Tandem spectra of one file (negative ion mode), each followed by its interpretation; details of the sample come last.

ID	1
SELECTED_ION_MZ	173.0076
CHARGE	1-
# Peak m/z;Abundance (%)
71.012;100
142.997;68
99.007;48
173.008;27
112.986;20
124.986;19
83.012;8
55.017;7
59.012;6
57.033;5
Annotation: C6H6O6, seen as [M-H]-. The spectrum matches Dehydroascorbic acid, O=C1OC(C(O)CO)C(=O)C1=O (MSI level 2). (Organoheterocyclic compounds / Lactones). Retention time: 4.1 min. Energy setting: 30.
Peaks:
  55.017 = C3H3O- (loss of C3H2O5)
  57.033 = C3H5O- (loss of C3O5)
  59.012 = C2H3O2- acetate or sugar cross-ring ion
  71.012 = C3H3O2- (loss of C3H2O4)
  83.012 = C4H3O2- (loss of C2H2O4)
  99.007 = C4H3O3- (loss of C2H2O3)
  112.986 = C4HO4- (piece *C1OC(=O)C(=O)C1=O)
  142.997 = C5H3O5- (loss of CH2O)
  173.008 = C6H5O6- (precursor)

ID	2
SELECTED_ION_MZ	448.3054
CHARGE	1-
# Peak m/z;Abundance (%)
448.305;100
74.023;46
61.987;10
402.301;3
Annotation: The ion is C26H42NO5-. Likely class: Steroids and steroid derivatives. Retention time: 4.0 min. Energy setting: 30.
Peaks:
  74.023 = C2H4NO2-
  402.301 = C25H40NO3- (loss of CH2O2)
  448.305 = C26H42NO5- (precursor)

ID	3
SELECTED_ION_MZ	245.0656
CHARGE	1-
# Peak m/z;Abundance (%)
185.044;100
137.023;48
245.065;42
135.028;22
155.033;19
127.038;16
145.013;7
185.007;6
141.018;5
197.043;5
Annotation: The ion is C10H13O7-. Retention time: 3.9 min. Energy setting: 30.
Peaks:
  127.038 = C6H7O3- (loss of C4H6O4)
  135.028 = C4H7O5- (loss of C6H6O2)
  137.023 = C7H5O3- (loss of C3H8O4)
  141.018 = C6H5O4- (loss of C4H8O3)
  145.013 = C5H5O5- (loss of C5H8O2)
  155.033 = C7H7O4- (loss of C3H6O3)
  185.007 = C7H5O6- (loss of C3H8O)
  185.044 = C8H9O5- (loss of C2H4O2)
  197.043 = C9H9O5- (loss of CH4O2)
  245.065 = C10H13O7- (precursor)

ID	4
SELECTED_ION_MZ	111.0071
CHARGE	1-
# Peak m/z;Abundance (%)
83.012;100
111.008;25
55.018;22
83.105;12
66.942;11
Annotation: C5H3O3-; most likely C5H4O3 as [M-H]-. No structure assigned. Retention time: 4.2 min. Energy setting: 30.
Candidates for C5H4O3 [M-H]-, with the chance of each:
  0.07 3-hydroxy-2H-pyran-2-one, O=c1occcc1O
  0.06 2-hydroxyfuran-3-carbaldehyde, O=Cc1ccoc1O
  0.06 5-hydroxyfuran-2-carbaldehyde, O=Cc1ccc(O)o1
  0.04 3-hydroxyfuran-2-carbaldehyde, O=Cc1occc1O
  0.04 5-hydroxycyclopent-3-ene-1,2-dione, O=C1C=CC(O)C1=O (in silico)
  0.73 other
Peaks:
  55.018 = C3H3O- (loss of C2O2)
  83.012 = C4H3O2- (loss of CO)
  111.008 = C5H3O3- (precursor)

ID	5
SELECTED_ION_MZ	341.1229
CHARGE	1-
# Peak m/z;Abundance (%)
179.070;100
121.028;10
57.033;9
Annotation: C16H21O8-; most likely C16H22O8 as [M-H]-. No structure assigned. Likely class: Organooxygen compounds. Retention time: 4.2 min. Energy setting: 30.
Candidates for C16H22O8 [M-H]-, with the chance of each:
  0.10 Myzodendrone, CC(=O)CCc1ccc(O)c(OC2OC(CO)C(O)C(O)C2O)c1
  0.06 CC(=O)CCc1ccc(OC2OC(CO)C(O)C(O)C2O)c(O)c1
  0.84 other
Peaks:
  57.033 = C3H5O-
  121.028 = C7H5O2-
  179.070 = C10H11O3- (loss of C6H10O5)

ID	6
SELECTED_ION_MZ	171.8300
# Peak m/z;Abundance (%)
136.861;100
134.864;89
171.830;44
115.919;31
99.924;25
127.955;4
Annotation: Not annotated. Retention time: 4.2 min. Energy setting: 30.

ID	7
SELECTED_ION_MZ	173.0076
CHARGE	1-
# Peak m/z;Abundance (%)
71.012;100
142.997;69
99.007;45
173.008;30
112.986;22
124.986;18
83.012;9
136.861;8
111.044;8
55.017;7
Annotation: C6H6O6, seen as [M-H]-. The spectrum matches Dehydroascorbic acid, O=C1OC(C(O)CO)C(=O)C1=O (MSI level 2). Class: Lactones. Retention time: 4.0 min. Energy setting: 30.
Peaks:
  55.017 = C3H3O- (loss of C3H2O5)
  71.012 = C3H3O2- (loss of C3H2O4)
  83.012 = C4H3O2- (loss of C2H2O4)
  99.007 = C4H3O3- (loss of C2H2O3)
  112.986 = C4HO4- (piece *C1OC(=O)C(=O)C1=O)
  142.997 = C5H3O5- (loss of CH2O)
  173.008 = C6H5O6- (precursor)

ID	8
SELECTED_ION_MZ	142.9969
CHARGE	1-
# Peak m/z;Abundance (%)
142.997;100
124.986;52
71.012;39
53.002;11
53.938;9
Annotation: The ion is C5H3O5-. Retention time: 4.1 min. Energy setting: 30.
Peaks:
  53.002 = C3HO- (loss of C2H2O4)
  71.012 = C3H3O2- (loss of C2O3)
  142.997 = C5H3O5- (precursor)

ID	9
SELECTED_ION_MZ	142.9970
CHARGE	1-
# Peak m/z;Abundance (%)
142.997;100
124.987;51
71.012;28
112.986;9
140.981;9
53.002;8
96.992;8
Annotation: The ion is C5H3O5-. Retention time: 4.2 min. Energy setting: 30.
Peaks:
  53.002 = C3HO- (loss of C2H2O4)
  71.012 = C3H3O2- (loss of C2O3)
  96.992 = C4HO3- (loss of CH2O2)
  112.986 = C4HO4- (loss of CH2O)
  142.997 = C5H3O5- (precursor)

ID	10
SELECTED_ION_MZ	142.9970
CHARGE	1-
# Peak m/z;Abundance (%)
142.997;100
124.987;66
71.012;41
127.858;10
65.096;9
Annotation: The ion is C5H3O5-. Retention time: 4.0 min. Energy setting: 30.
Peaks:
  71.012 = C3H3O2- (loss of C2O3)
  142.997 = C5H3O5- (precursor)

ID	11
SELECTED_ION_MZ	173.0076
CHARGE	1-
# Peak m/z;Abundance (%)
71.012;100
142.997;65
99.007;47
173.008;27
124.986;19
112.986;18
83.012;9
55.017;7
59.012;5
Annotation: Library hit: Dehydroascorbic acid; C6H6O6; [M-H]-; C1(C(O)CO)OC(=O)C(=O)C1=O. Stereochemistry is not determined. Compound class: Lactones. Retention time: 4.3 min. Energy setting: 30.
Peaks:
  55.017 = C3H3O- (loss of C3H2O5)
  59.012 = C2H3O2- acetate or sugar cross-ring ion
  71.012 = C3H3O2- (loss of C3H2O4)
  83.012 = C4H3O2- (loss of C2H2O4)
  99.007 = C4H3O3- (loss of C2H2O3)
  112.986 = C4HO4- (piece *C1OC(=O)C(=O)C1=O)
  142.997 = C5H3O5- (loss of CH2O)
  173.008 = C6H5O6- (precursor)

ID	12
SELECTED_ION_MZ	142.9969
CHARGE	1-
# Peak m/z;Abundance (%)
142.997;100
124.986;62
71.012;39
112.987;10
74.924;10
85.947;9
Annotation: The ion is C5H3O5-. Retention time: 4.1 min. Energy setting: 30.
Peaks:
  71.012 = C3H3O2- (loss of C2O3)
  112.987 = C4HO4- (loss of CH2O)
  142.997 = C5H3O5- (precursor)

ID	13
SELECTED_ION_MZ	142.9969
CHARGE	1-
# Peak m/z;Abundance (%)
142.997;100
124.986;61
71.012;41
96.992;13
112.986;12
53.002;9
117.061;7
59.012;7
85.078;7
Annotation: The ion is C5H3O5-. Retention time: 4.3 min. Energy setting: 30.
Peaks:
  53.002 = C3HO- (loss of C2H2O4)
  59.012 = C2H3O2- (loss of C3O3)
  71.012 = C3H3O2- (loss of C2O3)
  96.992 = C4HO3- (loss of CH2O2)
  112.986 = C4HO4- (loss of CH2O)
  142.997 = C5H3O5- (precursor)

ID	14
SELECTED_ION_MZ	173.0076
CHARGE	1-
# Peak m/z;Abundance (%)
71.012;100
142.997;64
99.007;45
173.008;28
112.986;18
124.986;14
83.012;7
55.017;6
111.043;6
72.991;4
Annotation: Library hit: Dehydroascorbic acid; C6H6O6; [M-H]-; O=C1OC(C(O)CO)C(=O)C1=O. No standard was run, so an isomer is possible. Belongs to Organoheterocyclic compounds / Lactones. Retention time: 4.1 min. Energy setting: 30.
Peaks:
  55.017 = C3H3O- (loss of C3H2O5)
  71.012 = C3H3O2- (loss of C3H2O4)
  72.991 = C2HO3- (loss of C4H4O3)
  83.012 = C4H3O2- (loss of C2H2O4)
  99.007 = C4H3O3- (loss of C2H2O3)
  112.986 = C4HO4- (piece *C1OC(=O)C(=O)C1=O)
  142.997 = C5H3O5- (loss of CH2O)
  173.008 = C6H5O6- (precursor)

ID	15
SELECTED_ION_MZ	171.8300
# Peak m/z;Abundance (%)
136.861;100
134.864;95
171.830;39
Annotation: Unassigned. Retention time: 3.9 min. Energy setting: 30.

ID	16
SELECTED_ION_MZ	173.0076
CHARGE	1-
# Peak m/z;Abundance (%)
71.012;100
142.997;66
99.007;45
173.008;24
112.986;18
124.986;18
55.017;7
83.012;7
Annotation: Level 2: Dehydroascorbic acid | C6H6O6 | [M-H]- | O=C1OC(C(O)CO)C(=O)C1=O. Belongs to Lactones. Retention time: 4.2 min. Energy setting: 30.
Peaks:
  55.017 = C3H3O- (loss of C3H2O5)
  71.012 = C3H3O2- (loss of C3H2O4)
  83.012 = C4H3O2- (loss of C2H2O4)
  99.007 = C4H3O3- (loss of C2H2O3)
  112.986 = C4HO4- (piece *C1OC(=O)C(=O)C1=O)
  142.997 = C5H3O5- (loss of CH2O)
  173.008 = C6H5O6- (precursor)

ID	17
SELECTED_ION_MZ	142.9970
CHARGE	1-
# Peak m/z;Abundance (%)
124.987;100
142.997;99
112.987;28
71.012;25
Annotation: The ion is C5H3O5-. Retention time: 4.0 min. Energy setting: 30.
Peaks:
  71.012 = C3H3O2- (loss of C2O3)
  112.987 = C4HO4- (loss of CH2O)
  142.997 = C5H3O5- (precursor)

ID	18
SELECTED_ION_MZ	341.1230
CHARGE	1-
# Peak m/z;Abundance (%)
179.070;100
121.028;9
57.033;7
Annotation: C16H21O8-; most likely C16H22O8 as [M-H]-. No structure assigned. Likely class: Organooxygen compounds. Retention time: 4.0 min. Energy setting: 30.
Candidates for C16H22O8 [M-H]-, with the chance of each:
  0.10 Myzodendrone, CC(=O)CCc1ccc(O)c(OC2OC(CO)C(O)C(O)C2O)c1
  0.06 CC(=O)CCc1ccc(OC2OC(CO)C(O)C(O)C2O)c(O)c1
  0.84 other
Peaks:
  57.033 = C3H5O-
  121.028 = C7H5O2-
  179.070 = C10H11O3- (loss of C6H10O5)

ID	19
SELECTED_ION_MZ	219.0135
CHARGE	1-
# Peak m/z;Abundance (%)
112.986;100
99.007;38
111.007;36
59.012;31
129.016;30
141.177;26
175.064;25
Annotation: The ion is C7H7O8-. Retention time: 4.0 min. Energy setting: 30.
Peaks:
  59.012 = C2H3O2- (loss of C5H4O6)
  99.007 = C4H3O3- (loss of C3H4O5)
  111.007 = C5H3O3- (loss of C2H4O5)
  112.986 = C4HO4- (loss of C3H6O4)
  129.016 = C5H5O4- (loss of C2H2O4)

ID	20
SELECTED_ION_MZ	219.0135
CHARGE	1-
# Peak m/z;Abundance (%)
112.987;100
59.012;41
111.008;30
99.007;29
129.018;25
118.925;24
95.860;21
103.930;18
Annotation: The ion is C7H7O8-. Retention time: 4.1 min. Energy setting: 30.
Peaks:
  59.012 = C2H3O2- (loss of C5H4O6)
  99.007 = C4H3O3- (loss of C3H4O5)
  111.008 = C5H3O3- (loss of C2H4O5)
  112.987 = C4HO4- (loss of C3H6O4)
  129.018 = C5H5O4- (loss of C2H2O4)

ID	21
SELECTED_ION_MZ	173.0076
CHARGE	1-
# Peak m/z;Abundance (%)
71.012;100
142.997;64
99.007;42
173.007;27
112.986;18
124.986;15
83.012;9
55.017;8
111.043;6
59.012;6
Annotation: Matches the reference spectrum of Dehydroascorbic acid. Formula C6H6O6, ion [M-H]-, structure O=C1OC(C(O)CO)C(=O)C1=O. Compound class: Organoheterocyclic compounds / Lactones. Retention time: 4.0 min. Energy setting: 30.
Peaks:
  55.017 = C3H3O- (loss of C3H2O5)
  59.012 = C2H3O2- acetate or sugar cross-ring ion
  71.012 = C3H3O2- (loss of C3H2O4)
  83.012 = C4H3O2- (loss of C2H2O4)
  99.007 = C4H3O3- (loss of C2H2O3)
  112.986 = C4HO4- (piece *C1OC(=O)C(=O)C1=O)
  142.997 = C5H3O5- (loss of CH2O)
  173.007 = C6H5O6- (precursor)

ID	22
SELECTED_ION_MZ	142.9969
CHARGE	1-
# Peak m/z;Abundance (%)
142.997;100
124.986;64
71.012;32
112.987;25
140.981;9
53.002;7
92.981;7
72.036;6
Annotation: The ion is C5H3O5-. Retention time: 4.3 min. Energy setting: 30.
Peaks:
  53.002 = C3HO- (loss of C2H2O4)
  71.012 = C3H3O2- (loss of C2O3)
  92.981 = CHO5- (loss of C4H2)
  112.987 = C4HO4- (loss of CH2O)
  142.997 = C5H3O5- (precursor)

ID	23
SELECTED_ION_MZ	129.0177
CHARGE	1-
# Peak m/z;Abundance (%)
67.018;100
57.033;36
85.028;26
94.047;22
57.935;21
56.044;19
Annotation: The ion is C5H5O4-. Retention time: 4.3 min. Energy setting: 30.
Peaks:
  57.033 = C3H5O- (loss of C2O3)
  67.018 = C4H3O- (loss of CH2O3)
  85.028 = C4H5O2- (loss of CO2)

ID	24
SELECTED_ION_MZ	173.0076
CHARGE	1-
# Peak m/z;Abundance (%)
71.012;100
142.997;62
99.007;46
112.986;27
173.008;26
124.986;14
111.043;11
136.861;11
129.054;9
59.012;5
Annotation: Neutral formula C6H6O6 ([M-H]-); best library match Dehydroascorbic acid, SMILES O=C1OC(C(O)CO)C(=O)C1=O. (Lactones). Retention time: 3.9 min. Energy setting: 30.
Peaks:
  59.012 = C2H3O2- acetate or sugar cross-ring ion
  71.012 = C3H3O2- (loss of C3H2O4)
  99.007 = C4H3O3- (loss of C2H2O3)
  112.986 = C4HO4- (piece *C1OC(=O)C(=O)C1=O)
  142.997 = C5H3O5- (loss of CH2O)
  173.008 = C6H5O6- (precursor)

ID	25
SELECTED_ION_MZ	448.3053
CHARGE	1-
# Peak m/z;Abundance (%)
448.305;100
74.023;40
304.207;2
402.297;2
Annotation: The ion is C26H42NO5-. Likely class: Steroids and steroid derivatives. Retention time: 4.1 min. Energy setting: 30.
Peaks:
  74.023 = C2H4NO2-
  304.207 = C15H30NO5- (loss of C11H12)
  402.297 = C25H40NO3- (loss of CH2O2)
  448.305 = C26H42NO5- (precursor)

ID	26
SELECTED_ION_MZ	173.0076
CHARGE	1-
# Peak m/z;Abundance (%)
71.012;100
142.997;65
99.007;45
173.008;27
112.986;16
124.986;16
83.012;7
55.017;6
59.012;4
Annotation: [M-H]-, C6H6O6, O=C1OC(C(O)CO)C(=O)C1=O, Dehydroascorbic acid [level 2] No standard was run, so an isomer is possible. (Organoheterocyclic compounds > Lactones). Retention time: 4.2 min. Energy setting: 30.
Peaks:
  55.017 = C3H3O- (loss of C3H2O5)
  59.012 = C2H3O2- acetate or sugar cross-ring ion
  71.012 = C3H3O2- (loss of C3H2O4)
  83.012 = C4H3O2- (loss of C2H2O4)
  99.007 = C4H3O3- (loss of C2H2O3)
  112.986 = C4HO4- (piece *C1OC(=O)C(=O)C1=O)
  142.997 = C5H3O5- (loss of CH2O)
  173.008 = C6H5O6- (precursor)

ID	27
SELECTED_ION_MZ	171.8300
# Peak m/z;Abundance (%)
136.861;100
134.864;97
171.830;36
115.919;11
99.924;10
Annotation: Not annotated. Retention time: 4.2 min. Energy setting: 30.

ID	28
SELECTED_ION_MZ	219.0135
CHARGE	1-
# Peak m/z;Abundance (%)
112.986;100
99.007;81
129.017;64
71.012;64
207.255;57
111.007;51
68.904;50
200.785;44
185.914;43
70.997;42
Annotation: The ion is C7H7O8-. Retention time: 4.0 min. Energy setting: 30.
Peaks:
  71.012 = C3H3O2- (loss of C4H4O6)
  99.007 = C4H3O3- (loss of C3H4O5)
  111.007 = C5H3O3- (loss of C2H4O5)
  112.986 = C4HO4- (loss of C3H6O4)
  129.017 = C5H5O4- (loss of C2H2O4)

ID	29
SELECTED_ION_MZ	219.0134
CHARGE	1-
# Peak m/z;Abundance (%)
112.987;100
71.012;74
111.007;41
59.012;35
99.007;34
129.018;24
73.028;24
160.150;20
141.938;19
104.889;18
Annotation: The ion is C7H7O8-. Retention time: 4.2 min. Energy setting: 30.
Peaks:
  59.012 = C2H3O2- (loss of C5H4O6)
  71.012 = C3H3O2- (loss of C4H4O6)
  73.028 = C3H5O2- (loss of C4H2O6)
  99.007 = C4H3O3- (loss of C3H4O5)
  111.007 = C5H3O3- (loss of C2H4O5)
  112.987 = C4HO4- (loss of C3H6O4)
  129.018 = C5H5O4- (loss of C2H2O4)

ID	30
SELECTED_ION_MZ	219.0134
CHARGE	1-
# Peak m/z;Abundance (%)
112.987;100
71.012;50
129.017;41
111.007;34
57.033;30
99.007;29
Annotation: The ion is C7H7O8-. Retention time: 4.2 min. Energy setting: 30.
Peaks:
  57.033 = C3H5O- (loss of C4H2O7)
  71.012 = C3H3O2- (loss of C4H4O6)
  99.007 = C4H3O3- (loss of C3H4O5)
  111.007 = C5H3O3- (loss of C2H4O5)
  112.987 = C4HO4- (loss of C3H6O4)
  129.017 = C5H5O4- (loss of C2H2O4)

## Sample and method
Organism: Homo sapiens
Mass spectrometer: Thermo Q Exactive Plus Orbitrap
Run details: time: time point 5; method: HILIC, negative mode; material: jejunum lumen supernatant; factor: Time point 5
Title: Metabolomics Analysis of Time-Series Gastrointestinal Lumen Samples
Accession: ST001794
